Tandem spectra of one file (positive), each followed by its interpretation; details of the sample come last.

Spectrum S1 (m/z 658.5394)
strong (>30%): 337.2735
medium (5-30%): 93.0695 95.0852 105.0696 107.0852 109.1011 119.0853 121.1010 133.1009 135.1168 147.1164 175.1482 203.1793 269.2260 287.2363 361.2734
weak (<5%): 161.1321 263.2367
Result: Fragments: 337.2735 C21H37O3+, 203.1793 C15H23+. Best ion formula, uncertain: C41H72NO5+. Retention time: 20.9 min.

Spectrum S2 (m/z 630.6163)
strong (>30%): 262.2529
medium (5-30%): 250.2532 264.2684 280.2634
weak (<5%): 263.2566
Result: Composition C42H80NO2+; not identified further. Likely class: Fatty Acyls. (p = 1.00). Retention time: 24.5 min.

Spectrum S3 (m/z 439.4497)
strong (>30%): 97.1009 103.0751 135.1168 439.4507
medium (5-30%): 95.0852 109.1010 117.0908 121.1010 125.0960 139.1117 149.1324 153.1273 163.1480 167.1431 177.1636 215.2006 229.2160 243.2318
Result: Main product ions: 139.1117 C9H15O+, 135.1168 C10H15+, 103.0751 C5H11O2+, 97.1009 C7H13+. Composition C29H59O2+; not identified further. Likely class: Fatty Acyls. (p = 0.95). Retention time: 24.6 min.

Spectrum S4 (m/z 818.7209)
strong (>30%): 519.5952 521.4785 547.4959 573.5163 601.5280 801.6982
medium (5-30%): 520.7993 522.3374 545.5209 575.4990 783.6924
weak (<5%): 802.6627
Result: Composition C51H96NO6+; not identified further. Likely class: Glycerolipids. (p = 1.00). Retention time: 26.5 min.

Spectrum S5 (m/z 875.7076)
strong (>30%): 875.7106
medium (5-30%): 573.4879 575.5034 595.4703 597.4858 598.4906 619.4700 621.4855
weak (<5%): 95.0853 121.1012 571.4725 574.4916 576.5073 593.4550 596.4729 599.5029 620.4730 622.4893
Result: Fragments: 619.4700 C39H64NaO4+, 573.4879 C37H65O4+, 571.4725 C37H63O4+, 95.0853 C7H11+. Ion C55H96NaO6+, likely [M+Na]+ of C55H96O6; structure open. Likely class: Glycerolipids. (p = 0.97). Retention time: 26.7 min.

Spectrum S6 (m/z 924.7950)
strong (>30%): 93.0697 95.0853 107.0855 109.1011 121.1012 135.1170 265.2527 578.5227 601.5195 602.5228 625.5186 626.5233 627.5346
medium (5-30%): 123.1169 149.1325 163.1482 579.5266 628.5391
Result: Peaks explained: 627.5346 C41H71O4+, 625.5186 C41H69O4+, 601.5195 C39H69O4+, 121.1012 C9H13+, 109.1011 C8H13+, 95.0853 C7H11+. [M+NH4]+ of TG 56:6, C59H102O6 (rule-based lipid annotation). Retention time: 27.3 min.

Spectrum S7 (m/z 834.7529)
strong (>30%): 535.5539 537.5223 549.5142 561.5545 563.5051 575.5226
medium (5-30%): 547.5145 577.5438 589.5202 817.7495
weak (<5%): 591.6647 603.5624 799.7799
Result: Peaks explained: 589.5202 C38H69O4+, 575.5226 C34H71O6+, 563.5051 C36H67O4+, 537.5223 C35H69O3+. Composition C52H100NO6+; not identified further. Likely class: Glycerolipids. (p = 1.00). Retention time: 27.3 min.

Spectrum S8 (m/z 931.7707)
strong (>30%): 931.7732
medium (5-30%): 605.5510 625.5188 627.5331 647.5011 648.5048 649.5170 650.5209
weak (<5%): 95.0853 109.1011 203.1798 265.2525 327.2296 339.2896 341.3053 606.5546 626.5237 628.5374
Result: Ion C59H104NaO6+, likely [M+Na]+ of C59H104O6; structure open. Likely class: Glycerolipids. (p = 0.97). Retention time: 27.9 min.

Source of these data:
Source: Homo sapiens
Preparation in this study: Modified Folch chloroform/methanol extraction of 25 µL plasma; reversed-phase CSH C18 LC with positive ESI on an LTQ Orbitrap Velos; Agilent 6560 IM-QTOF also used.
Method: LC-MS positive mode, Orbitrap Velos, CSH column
Extract: modified Folch chloroform/methanol
Material: plasma
Title: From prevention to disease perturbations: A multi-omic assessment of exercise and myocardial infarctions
